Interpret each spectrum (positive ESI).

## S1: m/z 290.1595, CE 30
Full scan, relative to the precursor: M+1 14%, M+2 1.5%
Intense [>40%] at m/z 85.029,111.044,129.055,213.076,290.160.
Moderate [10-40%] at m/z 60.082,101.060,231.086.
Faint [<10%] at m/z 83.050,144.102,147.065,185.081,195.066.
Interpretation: Lipid CAR 6:1;O2 (C13H23NO6, [M+H]+), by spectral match. Belongs to acylcarnitine. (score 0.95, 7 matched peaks). Retention 696 s.
Peak assignments: 290.160 C13H24NO6+ (precursor); 231.086 C10H15O6+; 213.076 C10H13O5+; 144.102 C7H14NO2+; 129.055 C6H9O3+; 111.044 C6H7O2+; 85.029 C4H5O2+; 60.082 C3H10N+

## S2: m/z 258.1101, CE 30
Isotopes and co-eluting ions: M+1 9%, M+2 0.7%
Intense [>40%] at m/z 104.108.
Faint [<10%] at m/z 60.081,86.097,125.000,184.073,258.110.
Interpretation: Level 2: Glycero-3-phosphocholine | C8H21NO6P | [M]+ | C[N+](C)(C)CCOP(=O)(O)OCC(O)CO. Compound class: Glycerophospholipids. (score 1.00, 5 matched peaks). Retention 696 s.
Peak assignments: 258.110 C8H21NO6P+ (precursor); 184.073 C5H15NO4P+; 125.000 C2H6O4P+; 104.108 C5H14NO+; 86.097 C5H12N+; 60.081 C3H10N+

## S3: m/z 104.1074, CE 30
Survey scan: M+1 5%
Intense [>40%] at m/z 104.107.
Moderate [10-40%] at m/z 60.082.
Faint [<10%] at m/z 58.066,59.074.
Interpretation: C5H14NO, seen as [M]+; assigned to Choline, C[N+](C)(C)CCO. Likely class: Organonitrogen compounds. (p = 0.93). Retention 696 s.
Possible structures for C5H14NO [M]+ (probability): Choline, C[N+](C)(C)CCO, p=0.93; other, p=0.07
Peak assignments: 104.107 C5H14NO+ (precursor); 60.082 C3H10N+ protonated trimethylamine; 58.066 C3H8N+ dimethyliminium

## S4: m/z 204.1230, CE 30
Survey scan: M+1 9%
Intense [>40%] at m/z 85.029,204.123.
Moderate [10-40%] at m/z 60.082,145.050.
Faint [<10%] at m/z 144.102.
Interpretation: Ion formula C9H18NO4+; adduct and structure open. Likely class: Carboxylic acids and derivatives. (p = 1.00). Retention 698 s.
Peak assignments: 204.123 C9H18NO4+ (precursor); 145.050 C6H9O4+; 144.102 C7H14NO2+; 85.029 C4H5O2+; 60.082 C3H10N+

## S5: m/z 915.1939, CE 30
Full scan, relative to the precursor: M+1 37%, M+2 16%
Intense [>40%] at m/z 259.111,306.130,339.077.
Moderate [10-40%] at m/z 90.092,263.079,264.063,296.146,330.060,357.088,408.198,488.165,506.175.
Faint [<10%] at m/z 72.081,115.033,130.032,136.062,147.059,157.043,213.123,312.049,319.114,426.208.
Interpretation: Not annotated. Retention 698 s.

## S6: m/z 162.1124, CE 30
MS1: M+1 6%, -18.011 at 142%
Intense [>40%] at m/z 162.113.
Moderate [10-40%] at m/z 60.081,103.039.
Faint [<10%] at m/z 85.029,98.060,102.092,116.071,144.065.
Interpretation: Ion formula C7H16NO3+; adduct and structure open. (p = 1.00). Retention 699 s.
Peak assignments: 162.113 C7H16NO3+ (precursor); 116.071 C5H10NO2+; 103.039 C4H7O3+; 102.092 C5H12NO+; 98.060 C5H8NO+; 85.029 C4H5O2+; 60.081 C3H10N+

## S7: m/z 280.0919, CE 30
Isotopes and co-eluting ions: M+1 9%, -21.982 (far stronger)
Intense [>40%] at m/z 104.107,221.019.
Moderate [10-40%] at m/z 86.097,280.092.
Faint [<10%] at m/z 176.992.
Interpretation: C8H20NO6P, seen as [M+Na]+; assigned to Glycero-3-phosphocholine, C[N+](C)(C)CCOP(=O)([O-])OCC(O)CO. Likely class: Glycerophospholipids. (p = 0.98). Retention 699 s.
Possible structures for C8H20NO6P [M+Na]+ (probability): Glycero-3-phosphocholine, C[N+](C)(C)CCOP(=O)([O-])OCC(O)CO, p=0.98; other, p=0.02
Peak assignments: 280.092 C8H20NNaO6P+ (precursor); 221.019 C5H11NaO6P+ (piece *CCOP(=O)([O-])OCC(O)CO); 104.107 C5H14NO+ choline; 86.097 C5H12N+

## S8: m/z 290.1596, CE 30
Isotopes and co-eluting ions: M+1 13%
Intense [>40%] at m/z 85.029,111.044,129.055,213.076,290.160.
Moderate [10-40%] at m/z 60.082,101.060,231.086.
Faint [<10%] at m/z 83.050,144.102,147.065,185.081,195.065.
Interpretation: [M+H]+ of CAR 6:1;O2, C13H23NO6; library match, given at the level the spectrum supports. Class: acylcarnitine. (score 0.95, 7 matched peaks). Retention 699 s.
Peak assignments: 290.160 C13H24NO6+ (precursor); 231.086 C10H15O6+; 213.076 C10H13O5+; 144.102 C7H14NO2+; 129.055 C6H9O3+; 111.044 C6H7O2+; 85.029 C4H5O2+; 60.082 C3H10N+

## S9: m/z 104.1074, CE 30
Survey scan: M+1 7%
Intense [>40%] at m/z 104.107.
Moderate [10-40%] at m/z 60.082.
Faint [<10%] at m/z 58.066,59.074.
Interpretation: Ion formula C5H14NO+; adduct and structure open. Likely class: Organonitrogen compounds. Possibly formed in the source. (p = 1.00). Retention 700 s.
Peak assignments: 104.107 C5H14NO+ (precursor); 60.082 C3H10N+; 58.066 C3H8N+

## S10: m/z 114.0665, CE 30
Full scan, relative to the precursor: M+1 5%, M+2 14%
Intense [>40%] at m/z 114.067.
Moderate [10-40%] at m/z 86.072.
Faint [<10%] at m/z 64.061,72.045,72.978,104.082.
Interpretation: Ion formula C4H8N3O+; adduct and structure open. Possibly formed in the source. (p = 1.00). Retention 700 s.
Peak assignments: 114.067 C4H8N3O+ (precursor); 86.072 C3H8N3+; 72.045 C3H6NO+

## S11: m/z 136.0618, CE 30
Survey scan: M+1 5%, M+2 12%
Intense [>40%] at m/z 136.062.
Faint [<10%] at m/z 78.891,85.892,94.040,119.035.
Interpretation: Ion formula C5H6N5+; adduct and structure open. Possibly formed in the source. (p = 1.00). Retention 701 s.
Peak assignments: 136.062 C5H6N5+ (precursor); 119.035 C5H3N4+; 94.040 C4H4N3+

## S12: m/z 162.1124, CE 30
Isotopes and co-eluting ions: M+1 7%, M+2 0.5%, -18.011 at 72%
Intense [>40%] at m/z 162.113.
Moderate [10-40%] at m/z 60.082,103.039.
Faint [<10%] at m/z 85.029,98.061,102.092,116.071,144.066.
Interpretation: Ion formula C7H16NO3+; adduct and structure open. (p = 1.00). Retention 702 s.
Peak assignments: 162.113 C7H16NO3+ (precursor); 116.071 C5H10NO2+; 103.039 C4H7O3+; 102.092 C5H12NO+; 98.061 C5H8NO+; 85.029 C4H5O2+; 60.082 C3H10N+

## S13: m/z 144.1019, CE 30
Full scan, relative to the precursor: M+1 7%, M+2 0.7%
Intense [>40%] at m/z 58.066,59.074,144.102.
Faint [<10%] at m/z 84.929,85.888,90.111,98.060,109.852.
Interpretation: Ion formula C7H14NO2+; adduct and structure open. (p = 1.00). Retention 702 s.
Peak assignments: 144.102 C7H14NO2+ (precursor); 98.060 C5H8NO+; 58.066 C3H8N+

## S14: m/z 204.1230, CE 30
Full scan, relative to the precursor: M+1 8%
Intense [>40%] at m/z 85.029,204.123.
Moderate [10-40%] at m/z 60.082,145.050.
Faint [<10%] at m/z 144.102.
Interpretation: Ion formula C9H18NO4+; adduct and structure open. Likely class: Carboxylic acids and derivatives. (p = 1.00). Retention 702 s.
Peak assignments: 204.123 C9H18NO4+ (precursor); 145.050 C6H9O4+; 144.102 C7H14NO2+; 85.029 C4H5O2+; 60.082 C3H10N+

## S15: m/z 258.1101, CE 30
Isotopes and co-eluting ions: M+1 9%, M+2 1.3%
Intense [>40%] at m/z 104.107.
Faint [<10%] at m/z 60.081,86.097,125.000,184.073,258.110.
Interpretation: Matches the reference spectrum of Glycero-3-phosphocholine. Formula C8H21NO6P, ion [M]+, structure C[N+](C)(C)CCOP(=O)(O)OCC(O)CO. Class: Glycerophospholipids. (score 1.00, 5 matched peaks). Retention 703 s.
Peak assignments: 258.110 C8H21NO6P+ (precursor); 184.073 C5H15NO4P+; 125.000 C2H6O4P+; 104.107 C5H14NO+; 86.097 C5H12N+; 60.081 C3H10N+

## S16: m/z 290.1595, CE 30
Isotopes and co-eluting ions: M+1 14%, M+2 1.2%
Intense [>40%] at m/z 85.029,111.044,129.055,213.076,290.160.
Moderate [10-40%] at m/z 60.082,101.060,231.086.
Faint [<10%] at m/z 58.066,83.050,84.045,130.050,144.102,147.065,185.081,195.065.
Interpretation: Lipid CAR 6:1;O2 (C13H23NO6, [M+H]+), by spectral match. Belongs to acylcarnitine. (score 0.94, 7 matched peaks). Retention 703 s.
Peak assignments: 290.160 C13H24NO6+ (precursor); 231.086 C10H15O6+; 213.076 C10H13O5+; 144.102 C7H14NO2+; 129.055 C6H9O3+; 111.044 C6H7O2+; 85.029 C4H5O2+; 60.082 C3H10N+

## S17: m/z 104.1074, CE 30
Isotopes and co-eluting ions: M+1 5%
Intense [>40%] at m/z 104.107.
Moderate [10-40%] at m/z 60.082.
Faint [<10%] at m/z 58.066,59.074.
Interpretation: Ion formula C5H14NO+; adduct and structure open. Likely class: Organonitrogen compounds. Possibly formed in the source. (p = 1.00). Retention 704 s.
Peak assignments: 104.107 C5H14NO+ (precursor); 60.082 C3H10N+; 58.066 C3H8N+

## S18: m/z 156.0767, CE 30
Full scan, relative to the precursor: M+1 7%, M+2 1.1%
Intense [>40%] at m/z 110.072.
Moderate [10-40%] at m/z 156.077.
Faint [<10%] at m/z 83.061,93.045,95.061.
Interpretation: C6H9N3O2, seen as [M+H]+; assigned to histidine, NC(Cc1c[nH]cn1)C(=O)O. Likely class: Carboxylic acids and derivatives. (p = 0.91). Retention 704 s.
Possible structures for C6H9N3O2 [M+H]+ (probability): histidine, NC(Cc1c[nH]cn1)C(=O)O, p=0.91; other, p=0.09
Peak assignments: 156.077 C6H10N3O2+ (precursor); 110.072 C5H8N3+ histidine immonium; 95.061 C5H7N2+

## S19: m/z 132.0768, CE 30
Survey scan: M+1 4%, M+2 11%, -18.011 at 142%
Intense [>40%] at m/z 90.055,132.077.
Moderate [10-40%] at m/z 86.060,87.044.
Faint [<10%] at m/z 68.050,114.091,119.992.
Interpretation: Tentative: Creatine (C4H9N3O2, [M+H]+), CN(CC(=O)O)C(=N)N, or a close isomer. Belongs to Organic acids and derivatives / Carboxylic acids and derivatives. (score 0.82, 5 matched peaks). Retention 705 s.
Peak assignments: 132.077 C4H10N3O2+ (precursor); 90.055 C3H8NO2+

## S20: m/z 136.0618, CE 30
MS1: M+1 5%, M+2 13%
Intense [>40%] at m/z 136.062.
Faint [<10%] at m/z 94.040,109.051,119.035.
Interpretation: Ion formula C5H6N5+; adduct and structure open. Possibly formed in the source. (p = 1.00). Retention 705 s.
Peak assignments: 136.062 C5H6N5+ (precursor); 119.035 C5H3N4+; 109.051 C4H5N4+; 94.040 C4H4N3+

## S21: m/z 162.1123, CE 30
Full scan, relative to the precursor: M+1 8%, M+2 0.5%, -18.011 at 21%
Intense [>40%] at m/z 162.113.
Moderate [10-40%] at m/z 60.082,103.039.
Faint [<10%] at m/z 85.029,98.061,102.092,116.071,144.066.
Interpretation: Ion formula C7H16NO3+; adduct and structure open. (p = 1.00). Retention 706 s.
Peak assignments: 162.113 C7H16NO3+ (precursor); 116.071 C5H10NO2+; 103.039 C4H7O3+; 102.092 C5H12NO+; 98.061 C5H8NO+; 85.029 C4H5O2+; 60.082 C3H10N+

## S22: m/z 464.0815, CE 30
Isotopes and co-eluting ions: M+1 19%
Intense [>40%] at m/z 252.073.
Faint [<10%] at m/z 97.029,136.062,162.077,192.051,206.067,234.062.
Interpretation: Level 2: 2-[[9-[(2S,3S,4R,5R)-3,4-dihydroxy-5-(phosphonooxymethyl)oxolan-2-yl]purin-6-yl]amino]butanedioic acid | C14H18N5O11P | [M+H]+ | O=C(O)CC(Nc1ncnc2c1ncn2C1OC(COP(=O)(O)O)C(O)C1O)C(=O)O. Belongs to Nucleosides, nucleotides, and analogues / Purine nucleotides. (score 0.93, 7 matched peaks). Retention 706 s.
Peak assignments: 252.073 C8H14NO8+; 234.062 C8H12NO7+; 97.029 C5H5O2+

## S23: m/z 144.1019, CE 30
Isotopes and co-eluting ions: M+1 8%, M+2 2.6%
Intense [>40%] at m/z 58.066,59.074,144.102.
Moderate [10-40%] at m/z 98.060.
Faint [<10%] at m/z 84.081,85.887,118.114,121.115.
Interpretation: Ion formula C7H14NO2+; adduct and structure open. (p = 1.00). Retention 706 s.
Peak assignments: 144.102 C7H14NO2+ (precursor); 98.060 C5H8NO+; 84.081 C5H10N+; 58.066 C3H8N+

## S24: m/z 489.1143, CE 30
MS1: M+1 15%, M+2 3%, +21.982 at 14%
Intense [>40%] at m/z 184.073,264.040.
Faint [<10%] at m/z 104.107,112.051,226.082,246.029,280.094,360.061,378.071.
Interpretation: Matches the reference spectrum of Citicoline. Formula C14H27N4O11P2, ion [M]+, structure C[N+](C)(C)CCOP(=O)(O)OP(=O)(O)OCC1OC(n2ccc(N)nc2=O)C(O)C1O. Belongs to Nucleosides, nucleotides, and analogues / Pyrimidine nucleotides. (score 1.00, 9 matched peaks). Retention 707 s.
Peak assignments: 360.061 C12H15N3O8P+; 280.094 C12H14N3O5+; 226.082 C9H12N3O4+ (piece *CC1OC(n2ccc(N)nc2=O)C(O)C1O); 184.073 C5H15NO4P+ phosphocholine head group; 112.051 C4H6N3O+ (piece *n1ccc(N)nc1=O); 104.107 C5H14NO+ choline

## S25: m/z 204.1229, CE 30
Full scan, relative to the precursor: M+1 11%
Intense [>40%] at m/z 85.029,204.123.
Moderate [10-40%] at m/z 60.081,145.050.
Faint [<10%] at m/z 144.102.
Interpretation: Ion formula C9H18NO4+; adduct and structure open. Likely class: Carboxylic acids and derivatives. (p = 1.00). Retention 707 s.
Peak assignments: 204.123 C9H18NO4+ (precursor); 145.050 C6H9O4+; 144.102 C7H14NO2+; 85.029 C4H5O2+; 60.081 C3H10N+

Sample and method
Source: Mus musculus
MS platform: Thermo Q Exactive HF-X Orbitrap
Sample metadata: treatment: fasting 18 h; extract: acetonitrile/methanol/water 4/4/2; material: Liver; genotype: hepatic Pptc7 knockout; method: HILIC positive mode
Dataset: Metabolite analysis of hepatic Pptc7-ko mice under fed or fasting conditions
